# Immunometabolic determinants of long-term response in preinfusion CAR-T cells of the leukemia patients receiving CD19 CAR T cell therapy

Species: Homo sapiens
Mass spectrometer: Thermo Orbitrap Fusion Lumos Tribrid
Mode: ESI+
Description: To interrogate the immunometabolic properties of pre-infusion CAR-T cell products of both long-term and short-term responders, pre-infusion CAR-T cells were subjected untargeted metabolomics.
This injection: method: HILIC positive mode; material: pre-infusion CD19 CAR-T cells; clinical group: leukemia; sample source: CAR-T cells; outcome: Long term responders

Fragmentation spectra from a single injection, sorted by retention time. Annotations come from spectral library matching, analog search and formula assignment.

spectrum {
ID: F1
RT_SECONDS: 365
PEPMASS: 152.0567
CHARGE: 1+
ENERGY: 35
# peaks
    152.0570 9999 (precursor)
    136.0143 73
    135.0303 2198 (C5H3N4O+ (NH3 lost))
    134.0968 76
    134.0602 217
    134.0462 200 (C5H4N5+ (H2O lost))
    128.0456 880
    124.0757 156
    110.0349 1909 (C4H4N3O+ (CH2N2 lost))
    109.0510 244 (C4H5N4+ (HNCO lost))
    107.0730 464
    107.0352 207 (C4H3N4+ (CH3NO lost))
    106.0652 198
    93.0084 108 (C4HN2O+ (CH5N3 lost))
    82.0399 182 (C3H4N3+ (C2H2N2O lost))
    80.0242 136 (C3H2N3+ (C2H4N2O lost))
    79.0542 73
    59.0729 491
    58.0651 512
    55.0290 245 (C2H3N2+ (C3H3N3O lost))
}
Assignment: Ion formula C5H6N5O+; adduct and structure open. (p = 1.00)

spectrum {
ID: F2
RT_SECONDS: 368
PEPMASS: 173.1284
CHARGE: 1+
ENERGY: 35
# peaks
    173.1286 9999 (precursor)
    132.1021 873 (C6H14NO2+ (C2H3N lost))
    131.1179 6503 (C6H15N2O+ (C2H2O lost))
    130.0863 4875 (C6H12NO2+ (C2H5N lost))
    127.0868 537 (C6H11N2O+ (C2H6O lost))
    113.1073 3271 (C6H13N2+ (C2H4O2 lost))
    112.0757 2489 (C6H10NO+ (C2H7NO lost))
    104.0576 2566
    88.0758 1614 (C4H10NO+ (C4H7NO lost))
    87.0440 5795 (C4H7O2+ (C4H10N2 lost))
    86.0964 3459 (C5H12N+ (C3H5NO2 lost))
    86.0600 530 (C4H8NO+ (C4H9NO lost))
    84.0808 787 (C5H10N+ (C3H7NO2 lost))
    73.0284 338 (C3H5O2+ (C5H12N2 lost))
    70.0651 1088 (C4H8N+ (C4H9NO2 lost))
    56.0494 508 (C3H6N+ (C5H11NO2 lost))
}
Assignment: Ion C8H17N2O2+, likely [M+H]+ of C8H16N2O2; structure open. (p = 0.84).
Chance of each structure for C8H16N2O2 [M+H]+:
  1-[4-(2-hydroxyethyl)piperazin-1-yl]ethanone, CC(=O)N1CCN(CCO)CC1 (28%)
  none of these (72%)

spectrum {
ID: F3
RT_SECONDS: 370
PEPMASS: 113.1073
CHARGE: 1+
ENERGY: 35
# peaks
    113.1073 9999 (precursor)
    98.0838 51
    85.0760 85
    84.0807 478 (C5H10N+ (CH3N lost))
    84.0681 134
    71.0603 98
    70.0650 273 (C4H8N+ (C2H5N lost))
    69.0447 245
    68.0493 58
    58.0651 106 (C3H8N+ (C3H5N lost))
    56.0494 293 (C3H6N+ (C3H7N lost))
}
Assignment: [M+H]+ of C6H12N2. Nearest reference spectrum 1,4-Diazabicyclo[2.2.2]octane, C1CN2CCN1CC2; the fit is partial, so an isomer is as likely. Possibly an in-source product of F2.

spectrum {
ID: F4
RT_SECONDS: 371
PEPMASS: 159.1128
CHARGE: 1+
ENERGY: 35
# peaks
    159.1129 2739 (precursor)
    131.1179 9999 (C6H15N2O+ (CO lost))
    129.1022 260
    113.1073 439 (C6H13N2+ (CH2O2 lost))
    98.0599 443 (C5H8NO+ (C2H7NO lost))
    88.0756 1495 (C4H10NO+ (C3H5NO lost))
    84.0807 353
    72.0807 456 (C4H10N+ (C3H5NO2 lost))
    70.0650 947 (C4H8N+ (C3H7NO2 lost))
    58.0651 215
    56.0494 236
}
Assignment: Ion formula C7H15N2O2+; adduct and structure open. (p = 1.00)

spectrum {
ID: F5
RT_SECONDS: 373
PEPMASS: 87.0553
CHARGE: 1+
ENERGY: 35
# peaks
    87.0552 9999 (precursor)
    70.0650 4024
    60.0443 1943 (C2H6NO+ (HCN lost))
    59.0603 5447 (C2H7N2+ (CO lost))
    58.9088 1110
    56.0494 1973
}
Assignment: Ion C3H7N2O+, likely [M+H]+ of C3H6N2O; structure open. (p = 0.91).
Chance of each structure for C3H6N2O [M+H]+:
  N-methanimidoyl-N-methylformamide, CN(C=N)C=O (29%)
  3-aminoazetidin-2-one, NC1CNC1=O (7%)
  N-(methyliminomethyl)formamide, CN=CNC=O (5%)
  none of these (59%)

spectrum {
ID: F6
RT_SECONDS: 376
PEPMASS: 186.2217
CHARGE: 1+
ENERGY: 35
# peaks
    186.2220 9999 (precursor)
    158.9449 82
    148.1308 94
    130.1591 2095 (C8H20N+ (C4H8 lost))
    128.1435 233 (C8H18N+ (C4H10 lost))
    110.8964 88
    104.9925 207
    99.0922 90
    86.0964 89 (C5H12N+ (C7H16 lost))
    74.0963 519 (C4H12N+ (C8H16 lost))
    68.0137 89
    59.0642 91
    57.0698 723 (C4H9+ (C8H19N lost))
}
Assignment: Ion formula C12H28N+; adduct and structure open. (p = 1.00)

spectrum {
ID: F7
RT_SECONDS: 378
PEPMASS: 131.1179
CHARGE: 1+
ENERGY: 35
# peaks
    131.1180 9999 (precursor)
    129.1024 295
    114.0914 573
    114.0550 59
    113.1074 327 (C6H13N2+ (H2O lost))
    113.0711 99
    98.0839 56
    88.0758 1576 (C4H10NO+ (C2H5N lost))
    87.0917 200
    86.0600 238
    85.0761 139
    84.0808 391 (C5H10N+ (CH5NO lost))
    84.0682 203
    72.0808 494
    72.0444 130
    70.0651 969 (C4H8N+ (C2H7NO lost))
    68.0495 58
    58.0651 178 (C3H8N+ (C3H7NO lost))
    56.0495 350 (C3H6N+ (C3H9NO lost))
}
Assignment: C6H14N2O, [M+H]+: 1-Piperazineethanol or an isomer (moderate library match). OCCN1CCNCC1

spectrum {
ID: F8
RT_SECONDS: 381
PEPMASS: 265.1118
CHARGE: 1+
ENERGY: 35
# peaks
    144.0479 2438 (C6H10NOS+ (C6H7N3 lost))
    122.0713 9999 (C6H8N3+ (C6H9NOS lost))
    81.0446 771 (C4H5N2+ (C8H12N2OS lost))
}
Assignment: Ion formula C12H17N4OS+; adduct and structure open. (p = 1.00)

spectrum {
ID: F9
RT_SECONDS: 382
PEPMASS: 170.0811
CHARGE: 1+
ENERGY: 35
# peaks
    170.0812 9999 (precursor)
    152.0707 8568 (C8H10NO2+ (H2O lost))
    142.0862 1579 (C7H12NO2+ (CO lost))
    128.0707 598 (C6H10NO2+ (C2H2O lost))
    127.0863 411
    125.0712 470
    124.0758 6650 (C7H10NO+ (CH2O2 lost))
    111.0916 1576
    110.0600 9599 (C6H8NO+ (C2H4O2 lost))
    107.0492 516 (C7H7O+ (CH5NO2 lost))
    106.0838 344
    102.0664 408
    96.0807 4492 (C6H10N+ (C2H2O3 lost))
    82.0650 3191 (C5H8N+ (C3H4O3 lost))
    70.0651 781 (C4H8N+ (C4H4O3 lost))
    55.0178 3693 (C3H3O+ (C5H9NO2 lost))
}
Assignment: Ion formula C8H12NO3+; adduct and structure open. (p = 1.00)

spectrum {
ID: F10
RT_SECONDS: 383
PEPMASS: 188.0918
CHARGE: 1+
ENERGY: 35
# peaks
    188.0921 5351 (precursor)
    170.0813 8774 (C8H12NO3+ (H2O lost))
    153.0550 650 (C8H9O3+ (H2O + NH3 lost))
    152.0709 9047 (C8H10NO2+ (2 H2O lost))
    142.0865 1656 (C7H12NO2+ (CH2O2 lost))
    135.0441 249
    128.0708 2042 (C6H10NO2+ (C2H4O2 lost))
    125.0599 617 (C7H9O2+ (CH5NO2 lost))
    124.0759 9486 (C7H10NO+ (CH2O2 + H2O lost))
    111.0441 609 (C6H7O2+ (C2H7NO2 lost))
    110.0602 9999 (C6H8NO+ (C2H6O3 lost))
    107.0492 604 (C7H7O+ (CH7NO3 lost))
    98.0601 410 (C5H8NO+ (C3H6O3 lost))
    97.0649 924 (C6H9O+ (C2H5NO3 lost))
    96.0808 4885 (C6H10N+ (C2H4O4 lost))
    84.0446 270
    83.0492 385
    82.0652 3069 (C5H8N+ (C3H6O4 lost))
    81.0699 204
    79.0543 933 (C6H7+ (C2H7NO4 lost))
    55.0179 3552 (C3H3O+ (C5H11NO3 lost))
}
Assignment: Ion C8H14NO4+, likely [M+H]+ of C8H13NO4; structure open. (p = 0.73).
Chance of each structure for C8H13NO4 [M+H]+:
  N=C(CCCC(=O)O)CCC(=O)O (in silico) (11%)
  none of these (89%)

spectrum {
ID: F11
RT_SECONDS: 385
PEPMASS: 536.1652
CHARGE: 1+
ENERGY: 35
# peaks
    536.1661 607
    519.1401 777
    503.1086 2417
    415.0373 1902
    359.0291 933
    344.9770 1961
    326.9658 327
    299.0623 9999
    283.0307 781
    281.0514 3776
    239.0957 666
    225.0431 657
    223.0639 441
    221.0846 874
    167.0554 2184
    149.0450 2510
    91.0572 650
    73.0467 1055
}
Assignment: No annotation.

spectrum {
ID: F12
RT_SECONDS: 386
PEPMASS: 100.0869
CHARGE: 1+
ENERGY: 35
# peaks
    100.0869 6616 (precursor)
    83.0603 9999 (C4H7N2+ (NH3 lost))
    83.0238 330
    82.0650 224
    72.0443 202
    58.0651 636 (C3H8N+ (CH2N2 lost))
    57.0447 630 (C2H5N2+ (C2H5N lost))
    56.0494 2079 (C3H6N+ (CH4N2 lost))
    55.0542 1087
    55.0290 209
    54.0338 250
}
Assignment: Ion C4H10N3+, likely [M+H]+ of C4H9N3; structure open. (p = 0.79)

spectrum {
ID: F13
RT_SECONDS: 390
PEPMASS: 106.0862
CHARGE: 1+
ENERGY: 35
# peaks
    106.0862 9135 (precursor)
    96.0441 1512
    95.0490 1433
    88.0756 9999 (C4H10NO+ (H2O lost))
    85.0835 1279
    80.0573 1260
    70.0650 7865 (C4H8N+ (2 H2O lost))
    65.0386 1252
}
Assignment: C4H11NO2, seen as [M+H]+; assigned to Diethanolamine, OCCNCCO. (p = 0.91).
Chance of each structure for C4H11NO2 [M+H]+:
  Diethanolamine, OCCNCCO (91%)
  none of these (9%)

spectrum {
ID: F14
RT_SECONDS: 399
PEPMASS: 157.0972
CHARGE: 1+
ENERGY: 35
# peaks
    157.0974 9999 (precursor)
    129.1386 484
    129.1023 443 (C6H13N2O+ (CO lost))
    128.0947 182
    124.9485 165
    115.0867 1321 (C5H11N2O+ (C2H2O lost))
    114.0914 255
    112.0757 237
    111.0917 2722 (C6H11N2+ (CH2O2 lost))
    111.0552 160
    87.0916 327 (C4H11N2+ (C3H2O2 lost))
    87.0441 625 (C4H7O2+ (C3H6N2 lost))
    86.0601 327 (C4H8NO+ (C3H5NO lost))
    72.0444 250
    70.0651 7485 (C4H8N+ (C3H5NO2 lost))
    58.0651 216
    53.8991 158
}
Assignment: Ion C7H13N2O2+, likely [M+H]+ of C7H12N2O2; structure open. (p = 0.87).
Chance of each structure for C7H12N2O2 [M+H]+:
  4-Homoectoine, CC1=NCCCC(C(=O)O)N1 (17%)
  none of these (83%)

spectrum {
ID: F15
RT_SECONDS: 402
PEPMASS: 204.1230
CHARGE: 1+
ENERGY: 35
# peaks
    204.1234 3230 (precursor)
    145.0497 882 (C6H9O4+ (C3H9N lost))
    144.1021 310 (C7H14NO2+ (C2H4O2 lost))
    85.0284 9999 (C4H5O2+ acylcarnitine marker)
    60.0807 903 (C3H10N+ protonated trimethylamine)
}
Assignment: Neutral formula C9H17NO4 ([M+H]+); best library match Acetylcarnitine, SMILES C[N+](C)(C)CC(CC(=O)[O-])OC(C)=O.

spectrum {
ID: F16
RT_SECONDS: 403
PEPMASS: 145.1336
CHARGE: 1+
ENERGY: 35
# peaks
    145.1336 9999 (precursor)
    143.1474 135
    143.1179 965
    127.1230 209 (C7H15N2+ (H2O lost))
    127.0865 1686
    121.9661 998
    117.1021 1946 (C5H13N2O+ (C2H4 lost))
    104.0575 348
    103.9555 359
    102.0677 116
    101.1073 196 (C5H13N2+ (C2H4O lost))
    100.0755 710 (C5H10NO+ (C2H7N lost))
    99.0916 1527 (C5H11N2+ (C2H6O lost))
    98.0838 290
    91.0540 142
    88.0756 2715 (C4H10NO+ (C3H7N lost))
    86.0599 704 (C4H8NO+ (C3H9N lost))
    85.0396 136
    85.0283 314
    84.0807 294 (C5H10N+ (C2H7NO lost))
    74.0599 432 (C3H8NO+ (C4H9N lost))
    72.0443 263 (C3H6NO+ (C4H11N lost))
    71.0997 127
    70.0650 1615 (C4H8N+ (C3H9NO lost))
    62.9289 668
    58.0650 1880 (C3H8N+ (C4H9NO lost))
    56.0494 646 (C3H6N+ (C4H11NO lost))
}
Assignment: Ion C7H17N2O+, likely [M+H]+ of C7H16N2O; structure open. (p = 0.99).
Chance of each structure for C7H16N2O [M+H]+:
  2-(4-methylpiperazin-1-yl)ethanol, CN1CCN(CCO)CC1 (50%)
  2-(1,4-diazepan-1-yl)ethanol, OCCN1CCCNCC1 (9%)
  none of these (41%)

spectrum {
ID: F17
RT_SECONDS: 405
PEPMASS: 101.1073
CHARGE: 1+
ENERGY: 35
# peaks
    101.1074 9999 (precursor)
    99.0917 882
    84.0443 957
    83.0604 512
    72.0445 372
    70.0651 242 (C4H8N+ (CH5N lost))
    60.0443 1055
    59.0603 4668 (C2H7N2+ (C3H6 lost))
    58.0651 3899 (C3H8N+ (C2H5N lost))
    56.0495 541 (C3H6N+ (C2H7N lost))
}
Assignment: Ion C5H13N2+, likely [M+H]+ of C5H12N2; structure open. (p = 1.00).
Chance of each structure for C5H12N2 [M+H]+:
  N-Methylpiperazine, CN1CCNCC1 (19%)
  1,4-Diazacycloheptane, C1CNCCNC1 (6%)
  none of these (75%)

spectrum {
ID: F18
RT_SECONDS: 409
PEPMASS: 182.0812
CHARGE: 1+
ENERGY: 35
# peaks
    182.0811 624 (precursor)
    165.0547 3635 (C9H9O3+ (NH3 lost))
    158.8791 363
    154.0862 527
    147.0442 1291 (C9H7O2+ (H2O + NH3 lost))
    139.1231 601
    136.0757 9999 (C8H10NO+ (CH2O2 lost))
    123.0916 439
    123.0442 4409 (C7H7O2+ (C2H5NO lost))
    119.0491 4538 (C8H7O+ (CH5NO2 lost))
    99.9786 567
    98.9753 1005
    95.0490 2849 (C6H7O+ (C3H5NO2 lost))
    91.0541 5786 (C7H7+ (C2H5NO3 lost))
    81.0568 382
}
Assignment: Neutral formula C9H11NO3 ([M+H]+); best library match Tyrosine, SMILES c1cc(CC(N)C(=O)O)ccc1O.
